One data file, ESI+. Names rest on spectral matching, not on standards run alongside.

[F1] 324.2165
top (>70%): 324.218 [precursor]
mid (10-30%): 306.206 [C18H28NO3+ loss of H2O] 280.191 [C16H26NO3+ loss of C2H4O] 211.106
low (<10%): 278.151 [C16H22O4+•] 264.161 250.181 [C15H24NO2+ loss of C3H6O2] 248.165 [C15H22NO2+ loss of C3H8O2] 130.087 [C6H12NO2+] 123.117 [C9H15+] 116.071 [C5H10NO2+] 110.071 101.060 [C5H9O2+] 96.044 [C5H6NO+] 86.097 [C5H12N+] 84.081 [C5H10N+] 72.081 [C4H10N+] 70.066 [C4H8N+]
ID: Ion formula C18H30NO4+; adduct and structure open. RT = 126 s

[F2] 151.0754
top (>70%): 151.075 [precursor] 123.080 [C8H11O+ loss of CO]
high (30-70%): 105.070 [C8H9+ loss of CH2O2]
mid (10-30%): 133.064 [C9H9O+ loss of H2O] 128.019 95.086 [C7H11+ loss of C2O2] 95.049 [C6H7O+ loss of C3H4O] 81.070 [C6H9+ loss of C3H2O2] 79.054 [C6H7+ loss of C3H4O2] 67.055 [C5H7+ loss of C4H4O2]
low (<10%): 109.065 [C7H9O+ loss of C2H2O] 107.085 107.049 [C7H7O+ loss of C2H4O] 93.070 [C7H9+ loss of C2H2O2] 91.054 81.034 [C5H5O+ loss of C4H6O] 56.050 55.018 [C3H3O+ loss of C6H8O]
ID: Ion formula C9H11O2+; adduct and structure open. RT = 127 s.
Structure candidates for C9H12O3 [M+H-H2O]+, most likely first: 4-(cyclopenten-1-yl)-4-oxobutanoic acid, O=C(O)CCC(=O)C1=CCCC1 (0.12); 3-(4-oxocyclohex-2-en-1-yl)propanoic acid, O=C(O)CCC1C=CC(=O)CC1 (0.08); other (0.80)

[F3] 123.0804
top (>70%): 123.080 [precursor]
mid (10-30%): 95.085 [C7H11+ loss of CO] 95.049 [C6H7O+ loss of C2H4] 81.070 [C6H9+ loss of C2H2O] 79.054 [C6H7+ loss of C2H4O] 67.055 [C5H7+ loss of C3H4O]
low (<10%): 118.035 105.070 [C8H9+ loss of H2O] 100.024 97.007 93.070 [C7H9+ loss of CH2O] 81.045 81.034 [C5H5O+ loss of C3H6] 80.049 79.018 [C5H3O+ loss of C3H8] 55.055 [C4H7+ loss of C4H4O] 55.018 [C3H3O+ loss of C5H8] 53.039 [C4H5+ loss of C4H6O]
ID: Ion formula C8H11O+; adduct and structure open. RT = 127 s

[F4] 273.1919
top (>70%): 273.192 [precursor] 214.144 [C11H20NO3+ loss of CH5N3] 160.108 [C6H14N3O2+]
mid (10-30%): 213.160 [C11H21N2O2+ loss of CH4N2O] 168.138 [C10H18NO+] 100.076 [C5H10NO+] 86.097 [C5H12N+]
low (<10%): 256.165 167.154 [C10H19N2+] 142.098 [C6H12N3O+] 132.103 107.048 84.960 84.081 [C5H10N+] 82.065 70.065 [C4H8N+] 69.070 [C5H9+] 60.056
ID: Ion C12H25N4O3+, likely [M+H]+ of C12H24N4O3; structure open. Class: Carboxylic acids and derivatives. RT = 129 s.
Structure candidates for C12H24N4O3 [M+H]+, most likely first: CCC(C)C(NC(=O)CCCCNC(=N)N)C(=O)O (in silico) (0.18); CC(C)CC(NC(=O)CCCCNC(=N)N)C(=O)O (in silico) (0.04); other (0.78)

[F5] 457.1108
top (>70%): 439.101 [C17H20N4O8P+ loss of H2O] 243.088 [C12H11N4O2+]
high (30-70%): 359.136 [C17H19N4O5+ loss of H3PO4] 84.081 [C5H10N+] 81.034 [C5H5O+]
mid (10-30%): 457.113 [precursor] 396.096 [C16H19N3O7P+ loss of CH3NO2] 341.126 [C15H22N2O5P+] 129.102 117.055 [C5H9O3+] 99.044 [C5H7O2+] 86.097 70.066 [C4H8N+]
low (<10%): 440.111 421.091 [C17H18N4O7P+ loss of 2 H2O] 98.984 [H4O4P+] 71.050 [C4H7O+] 57.034 [C3H5O+]
ID: Level 3: C17H21N4O9P | [M+H]+ | flavin mononucleotide or isomer | OC(Cn1c2nc(=O)[nH]c(=O)c-2nc2cc(C)c(C)cc21)C(O)C(O)COP(=O)(O)O. Compound class: Flavin nucleotides. RT = 130 s

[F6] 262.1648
top (>70%): 184.133 [C10H18NO2+ loss of C2H6O3]
high (30-70%): 262.165 [precursor]
mid (10-30%): 226.144 [C12H20NO3+ loss of 2 H2O] 182.154 [C11H20NO+ loss of CH4O4] 166.123 [C10H16NO+ loss of C2H8O4] 120.081 [C8H10N+] 116.070 [C5H10NO2+]
low (<10%): 244.154 [C12H22NO4+ loss of H2O] 208.133 [C12H18NO2+ loss of 3 H2O] 202.144 [C10H20NO3+ loss of C2H4O2] 191.106 185.137 138.128 121.101 88.039 [C3H6NO2+] 86.096 [C5H12N+] 81.070 70.065 [C4H8N+]
ID: Ion formula C12H24NO5+; adduct and structure open. RT = 131 s

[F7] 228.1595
top (>70%): 228.159 [precursor]
high (30-70%): 210.148 [C12H20NO2+ loss of H2O]
mid (10-30%): 86.096 [C5H12N+] 70.065 [C4H8N+]
low (<10%): 211.153 210.114 183.114 182.153 [C11H20NO+ loss of CH2O2] 182.117 [C10H16NO2+ loss of C2H6O] 129.102 116.071 [C5H10NO2+] 110.071 98.060 [C5H8NO+] 97.064 [C6H9O+] 95.050 [C6H7O+] 84.081 [C5H10N+] 72.081 [C4H10N+] 72.044 [C3H6NO+]
ID: Ion formula C12H22NO3+; adduct and structure open. RT = 131 s

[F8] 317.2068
top (>70%): 84.081 [C5H10N+]
high (30-70%): 317.207 [precursor] 129.102 [C6H13N2O+]
mid (10-30%): 281.185 [C15H25N2O3+ loss of 2 H2O] 147.112 [C6H15N2O2+] 132.029 [C4H6NO4+] 130.086 [C6H12NO2+]
low (<10%): 300.125 254.175 [C14H24NO3+ loss of CH5NO2] 254.140 253.191 236.164 125.096 [C8H13O+] 112.075 [C6H10NO+] 97.101 [C7H13+] 86.096 [C5H12N+] 86.024 [C3H4NO2+] 70.065 [C4H8N+]
ID: Ion C15H29N2O5+, likely [M+H]+ of C15H28N2O5; structure open. Class: Carboxylic acids and derivatives. RT = 132 s.
Structure candidates for C15H28N2O5 [M+H]+, most likely first: 9-[[(1S)-5-amino-1-carboxypentyl]amino]-9-oxononanoic acid, NCCCCC(NC(=O)CCCCCCCC(=O)O)C(=O)O (in silico) (0.17); 9-[[(5S)-5-amino-5-carboxypentyl]amino]-9-oxononanoic acid, NC(CCCCNC(=O)CCCCCCCC(=O)O)C(=O)O (0.11); other (0.72)

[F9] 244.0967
top (>70%): 244.097 [precursor]
high (30-70%): 131.049 [C9H7O+] 107.049 [C7H7O+] 103.054 [C8H7+] 96.044 [C5H6NO+] 86.096 70.065 [C4H8N+]
mid (10-30%): 184.133 84.081
low (<10%): 226.181 198.112 198.093 149.060 [C9H9O2+ loss of C5H5NO] 140.053 130.086 81.070 [C6H9+] 79.054 [C6H7+] 72.081
ID: Ion formula C14H14NO3+; adduct and structure open. RT = 132 s.
Structure candidates for C14H14NO3 [M]+, most likely first: 2-(3-hydroxypyridin-1-ium-1-yl)-3-phenylpropanoate, O=C(O)C(Cc1ccccc1)[n+]1cccc(O)c1 (0.30); other (0.70)

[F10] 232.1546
top (>70%): 172.133 [C9H18NO2+ loss of C2H4O2]
high (30-70%): 158.097
mid (10-30%): 232.154 [precursor] 188.071 154.123 [C9H16NO+ loss of C2H6O3] 130.065 [C9H8N+] 86.096 [C5H12N+] 84.081 [C5H10N+] 72.081 [C4H10N+]
low (<10%): 214.088 159.100 144.081 [C10H10N+ loss of CH12O4] 133.101 [C10H13+ loss of CH9NO4] 120.081 [C8H10N+] 70.066 [C4H8N+] 53.905
ID: Ion formula C11H22NO4+; adduct and structure open. Class: Carboxylic acids and derivatives. RT = 133 s

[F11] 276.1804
top (>70%): 216.159 [C11H22NO3+ loss of C2H4O2]
high (30-70%): 276.180 [precursor]
mid (10-30%): 198.149 [C11H20NO2+ loss of C2H6O3]
low (<10%): 217.163 84.081 72.045 [C3H6NO+] 62.060
ID: Ion C13H26NO5+, likely [M+H]+ of C13H25NO5; structure open. RT = 133 s

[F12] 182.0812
top (>70%): 182.081 [precursor] 136.076 [C8H10NO+ loss of CH2O2]
high (30-70%): 123.044 [C7H7O2+ loss of C2H5NO]
mid (10-30%): 165.055 [C9H9O3+ loss of NH3] 164.070 [C9H10NO2+ loss of H2O] 151.087 147.044 [C9H7O2+ loss of H2O + NH3] 140.951 140.070 [C7H10NO2+ loss of C2H2O] 122.060 [C7H8NO+ loss of C2H4O2] 119.049 [C8H7O+ loss of CH5NO2] 93.069 [C7H9+ loss of C2H3NO3]
low (<10%): 138.090 [C8H12NO+ loss of CO2] 123.068 121.101 113.964 112.075 [C6H10NO+ loss of C3H2O2] 95.049 [C6H7O+ loss of C3H5NO2]
ID: Ion formula C9H12NO3+; adduct and structure open. RT = 134 s

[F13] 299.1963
top (>70%): 299.196 [precursor]
high (30-70%): 194.154 [C12H20NO+]
mid (10-30%): 138.091 [C8H12NO+] 84.081 [C5H10N+]
low (<10%): 255.207 [C14H27N2O2+ loss of CO2] 253.190 240.184 238.179 238.143 [C13H20NO3+ loss of C2H7NO] 183.113 140.037 123.055 88.038 88.032 86.893 86.096 [C5H12N+] 72.081 [C4H10N+] 70.065 [C4H8N+]
ID: Best ion formula, uncertain: C15H27N2O4+. RT = 134 s

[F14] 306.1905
top (>70%): 306.190 [precursor] 246.170 [C12H24NO4+ loss of C2H4O2] 228.159 [C12H22NO3+ loss of C2H6O3]
high (30-70%): 210.149 [C12H20NO2+ loss of C2H8O4]
mid (10-30%): 288.180 [C14H26NO5+ loss of H2O] 270.170 [C14H24NO4+ loss of 2 H2O] 252.159 [C14H22NO3+ loss of 3 H2O] 132.065 [C5H10NO3+] 62.060 [C2H8NO+]
low (<10%): 247.173 244.190 [C13H26NO3+ loss of CH2O3] 229.162 226.180 [C13H24NO2+ loss of CH4O4] 121.101 114.055 [C5H8NO2+] 84.081 [C5H10N+] 72.045 [C3H6NO+] 70.065 [C4H8N+]
ID: Ion C14H28NO6+, likely [M+H]+ of C14H27NO6; structure open. RT = 136 s

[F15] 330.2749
top (>70%): 242.175 [C13H24NO3+ loss of C4H12N2]
high (30-70%): 330.275 [precursor] 313.248 [C17H33N2O3+ loss of NH3] 190.050 86.097 [C5H12N+] 72.081 [C4H10N+]
mid (10-30%): 140.070 [C7H10NO2+] 84.081 [C5H10N+] 70.065 [C4H8N+]
low (<10%): 259.202 [C13H27N2O3+ loss of C4H9N] 243.179 185.164 [C10H21N2O+] 146.060 [C9H8NO+] 130.086 [C6H12NO2+] 130.065 [C9H8N+] 122.060 [C7H8NO+] 116.071 [C5H10NO2+] 84.044 [C4H6NO+]
ID: Ion C17H36N3O3+, likely [M+H]+ of C17H35N3O3; structure open. RT = 136 s.
Structure candidates for C17H35N3O3 [M+H]+, most likely first: NCCCCNCCCNC(=O)CCCCCCCCC(=O)O (in silico) (0.14); NCCCNCCCCNC(=O)CCCCCCCCC(=O)O (in silico) (0.07); other (0.79)

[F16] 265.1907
top (>70%): 265.192 [precursor] 204.175 [C14H22N+ loss of CH3NO2] 84.081 [C5H10N+]
high (30-70%): 202.159 [C14H20N+ loss of CH5NO2] 148.112 [C10H14N+] 136.112 [C9H14N+]
mid (10-30%): 220.170 [C14H22NO+ loss of CH3NO] 209.128 [C11H17N2O2+ loss of C4H8] 134.096 [C9H12N+] 131.049 [C9H7O+] 130.086 [C6H12NO2+] 122.071 120.081 [C8H10N+] 80.050 [C5H6N+]
low (<10%): 248.024 220.029 138.128 [C9H16N+] 116.071 [C5H10NO2+]
ID: Best ion formula, uncertain: C15H25N2O2+. Class: Carboxylic acids and derivatives. RT = 137 s

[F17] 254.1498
top (>70%): 254.150 [precursor]
high (30-70%): 236.140 [C12H18N3O2+ loss of H2O] 206.129 [C11H16N3O+ loss of CH4O2]
mid (10-30%): 112.050 [C4H6N3O+] 84.081 [C5H10N+]
low (<10%): 242.749 236.163 226.045 159.925 140.034 [C6H6NO3+] 120.081 [C8H10N+] 110.071 [C5H8N3+] 70.065 [C4H8N+] 57.034
ID: Ion C12H20N3O3+, likely [M+H]+ of C12H19N3O3; structure open. RT = 137 s

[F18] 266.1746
top (>70%): 266.175 [precursor]
mid (10-30%): 204.138 [C13H18NO+ loss of C2H6O2] 166.123 [C10H16NO+]
low (<10%): 248.023 222.149 [C13H20NO2+ loss of C2H4O] 204.174 [C14H22N+ loss of CH2O3] 176.143 [C12H18N+ loss of C3H6O3] 122.071 120.081 [C8H10N+] 106.065 101.060 [C5H9O2+] 93.057 84.081 [C5H10N+] 83.049 [C5H7O+] 55.055 [C4H7+]
ID: Ion formula C15H24NO3+; adduct and structure open. RT = 139 s

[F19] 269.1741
top (>70%): 269.174 [precursor]
high (30-70%): 251.164 [C15H23O3+ loss of H2O] 233.153 [C15H21O2+ loss of 2 H2O] 215.143 [C15H19O+ loss of 3 H2O] 193.122 [C12H17O2+ loss of C3H8O2] 191.143 [C13H19O+ loss of C2H6O3] 179.106 [C11H15O2+ loss of C4H10O2] 151.112 [C10H15O+] 135.080 [C9H11O+] 133.101 [C10H13+] 107.085 [C8H11+] 95.085 [C7H11+] 81.070 [C6H9+]
mid (10-30%): 187.148 [C14H19+ loss of CH6O4] 175.111 [C12H15O+ loss of C3H10O3] 173.132 [C13H17+ loss of C2H8O4] 109.101 [C8H13+] 93.070 [C7H9+]
ID: Ion C15H25O4+, likely [M+H]+ of C15H24O4; structure open. RT = 141 s.
Structure candidates for C15H24O4 [M+H]+, most likely first: Deoxydihydro-artemisinin, CC1CCC2C(C)C(O)OC3OC4(C)CCC1C32O4 (0.08); CC1CCC2C(C)COC3OC4(C)CCC1C32OO4 (0.03); other (0.89)

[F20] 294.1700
top (>70%): 294.170 [precursor]
high (30-70%): 190.122 [C12H16NO+] 150.077 [C5H12NO4+] 84.081 [C5H10N+]
mid (10-30%): 208.133 [C12H18NO2+ loss of C4H6O2] 87.044 [C4H7O2+] 86.097 [C5H12N+] 72.081 [C4H10N+]
low (<10%): 210.994 206.117 [C12H16NO2+ loss of C4H8O2] 136.076 [C8H10NO+] 129.102 122.061 [C7H8NO+] 120.080 [C8H10N+] 116.071 [C5H10NO2+] 110.072 91.936 70.065 [C4H8N+]
ID: Ion formula C16H24NO4+; adduct and structure open. RT = 142 s

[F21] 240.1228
top (>70%): 240.123 [precursor]
high (30-70%): 194.117 [C11H16NO2+ loss of CH2O2] 126.055 [C6H8NO2+]
low (<10%): 223.133 222.112 [C12H16NO3+ loss of H2O] 195.121 152.070 [C8H10NO2+ loss of C4H8O2] 138.055 [C7H8NO2+] 84.081 [C5H10N+] 70.065 69.070
ID: Ion C12H18NO4+, likely [M+H]+ of C12H17NO4; structure open. Class: Carboxylic acids and derivatives. RT = 142 s

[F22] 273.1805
top (>70%): 273.180 [precursor]
mid (10-30%): 255.170 [C13H23N2O3+ loss of H2O] 219.149 [C13H19N2O+ loss of 3 H2O]
low (<10%): 256.172 256.114 255.112 237.159 [C13H21N2O2+ loss of 2 H2O] 220.152 211.130 210.149 [C12H20NO2+ loss of CH5NO2] 202.086 193.121 [C12H17O2+ loss of CH8N2O2] 192.138 [C12H18NO+ loss of CH7NO3] 184.133 [C10H18NO2+ loss of C3H7NO2] 182.154 [C11H20NO+ loss of C2H5NO3] 175.112 [C12H15O+ loss of CH10N2O3] 114.055 [C5H8NO2+] 70.065 [C4H8N+]
ID: Ion C13H25N2O4+, likely [M+H]+ of C13H24N2O4; structure open. RT = 145 s

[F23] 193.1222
top (>70%): 133.101 [C10H13+ loss of C2H4O2]
high (30-70%): 193.122 [precursor] 135.044 [C8H7O2+ loss of C4H10]
mid (10-30%): 175.112 [C12H15O+ loss of H2O] 147.117 [C11H15+ loss of CH2O2] 146.060 131.085 [C10H11+ loss of C2H6O2] 119.086 [C9H11+ loss of C3H6O2] 105.070 [C8H9+ loss of C4H8O2] 95.049 [C6H7O+ loss of C6H10O] 91.054 [C7H7+] 81.034 [C5H5O+] 58.065
low (<10%): 157.101 [C12H13+ loss of 2 H2O] 147.063 133.065 [C9H9O+ loss of C3H8O] 129.070 [C10H9+ loss of C2H8O2] 93.070 [C7H9+]
ID: Ion formula C12H17O2+; adduct and structure open. RT = 147 s

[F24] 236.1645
top (>70%): 236.164 [precursor]
high (30-70%): 136.112 [C9H14N+]
mid (10-30%): 101.060 [C5H9O2+] 55.055 [C4H7+]
low (<10%): 83.049 [C5H7O+] 59.050
ID: Ion formula C14H22NO2+; adduct and structure open. RT = 148 s

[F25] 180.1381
top (>70%): 124.076 [C7H10NO+ loss of C4H8]
high (30-70%): 180.138 [precursor] 152.107 [C9H14NO+ loss of C2H4] 121.065 [C8H9O+ loss of C3H9N] 56.965
mid (10-30%): 116.002 97.991 96.081 [C6H10N+ loss of C5H8O] 93.070 [C7H9+ loss of C4H9NO]
low (<10%): 138.091 [C8H12NO+ loss of C3H6] 137.060 135.080 [C9H11O+ loss of C2H7N] 120.081 [C8H10N+ loss of C3H8O] 119.086 [C9H11+ loss of C2H7NO] 95.049 [C6H7O+ loss of C5H11N] 91.054 [C7H7+ loss of C4H11NO] 81.070 [C6H9+ loss of C5H9NO] 79.054 [C6H7+]
ID: Ion formula C11H18NO+; adduct and structure open. RT = 149 s

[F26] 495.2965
top (>70%): 495.296 [precursor]
mid (10-30%): 466.269 [C27H36N3O4+ loss of CH3N] 452.253 [C26H34N3O4+ loss of C2H5N] 225.091 [C15H13O2+] 155.118 [C8H15N2O+] 112.112 [C7H14N+] 100.076 [C5H10NO+] 84.081 [C5H10N+]
low (<10%): 478.270 [C28H36N3O4+ loss of NH3] 421.212 [C25H29N2O4+ loss of C3H10N2] 350.175 [C22H24NO3+] 271.096 [C16H15O4+] 253.086 [C16H13O3+] 213.091 [C14H13O2+] 129.138 [C7H17N2+] 113.071 [C5H9N2O+] 98.096 [C6H12N+] 56.050 [C3H6N+]
ID: Ion C28H39N4O4+, likely [M+H]+ of C28H38N4O4; structure open. Class: Macrolactams. RT = 150 s.
Structure candidates for C28H38N4O4 [M+H]+, most likely first: O=C1CC2NCCCNCCCCN(CCCN1)C(=O)CCc1ccc(O)c(c1)Oc1ccc2cc1 (in silico) (0.18); other (0.82)

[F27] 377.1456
top (>70%): 377.145 [precursor] 243.087 [C12H11N4O2+]
mid (10-30%): 69.034 [C4H5O+]
low (<10%): 359.135 [C17H19N4O5+ loss of H2O] 323.196 244.091 216.077 [C11H10N3O2+] 200.081 [C11H10N3O+] 172.087 [C10H10N3+] 99.044 [C5H7O2+] 86.097 84.081 81.034 [C5H5O+] 75.044 [C3H7O2+] 71.049 [C4H7O+] 71.013 [C3H3O2+] 61.029 [C2H5O2+] 57.034 [C3H5O+]
ID: Riboflavin, C17H20N4O6, [M+H]+, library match (level 2). SMILES Cc1cc2nc3c(=O)[nH]c(=O)nc-3n(CC(O)C(O)C(O)CO)c2cc1C. Class: Organoheterocyclic compounds / Pteridines and derivatives. RT = 150 s

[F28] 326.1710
top (>70%): 326.170 [precursor] 136.050 [C6H6N3O+]
mid (10-30%): 308.160 [C15H22N3O4+ loss of H2O] 262.154 [C14H20N3O2+ loss of CH2O2 + H2O] 154.061 [C6H8N3O2+] 110.071 [C5H8N3+] 70.065 [C4H8N+]
low (<10%): 290.149 [C15H20N3O3+ loss of 2 H2O] 280.165 [C14H22N3O3+ loss of CH2O2] 272.140 [C15H18N3O2+ loss of 3 H2O] 252.170 [C13H22N3O2+ loss of C2H2O3] 244.143 157.080 156.077 [C6H10N3O2+] 150.055 [C8H8NO2+] 109.101 86.096 [C5H12N+] 84.081 [C5H10N+]
ID: Ion C15H24N3O5+, likely [M+H]+ of C15H23N3O5; structure open. RT = 152 s.
Structure candidates for C15H23N3O5 [M+H]+, most likely first: O=C(O)CCCCCCCC(=O)NC(Cc1cnc[nH]1)C(=O)O (in silico) (0.17); other (0.83)

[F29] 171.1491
top (>70%): 72.081 [C4H10N+ loss of C5H9NO]
high (30-70%): 171.149 [precursor] 148.977 89.071 [C3H9N2O+ loss of C6H10]
mid (10-30%): 143.117 [C7H15N2O+ loss of C2H4] 130.966 89.940 86.097 [C5H12N+ loss of C4H7NO] 72.045 [C3H6NO+ loss of C6H13N]
low (<10%): 148.019 143.086 125.961 116.049 107.951 97.008 83.086 [C6H11+ loss of C3H8N2O] 75.055 55.055 [C4H7+]
ID: Ion C9H19N2O+, likely [M+H]+ of C9H18N2O; structure open. RT = 153 s

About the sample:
Organism: Mus musculus
Mass spectrometer: Q Exactive
Study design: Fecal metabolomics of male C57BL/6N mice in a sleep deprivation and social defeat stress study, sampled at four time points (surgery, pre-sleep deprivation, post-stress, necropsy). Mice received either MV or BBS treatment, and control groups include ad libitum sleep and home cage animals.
This injection: strain: C57BL/6N; time: necropsy; material: stool; extract: methanol-water (1:1); sleep: sleep deprivation; treatment: BBS (control); method: C18 reverse phase, positive mode, Q Exactive; latitude and longitude as deposited: 42.06 N, 87.67 W
Study: ONR Primary - Stool
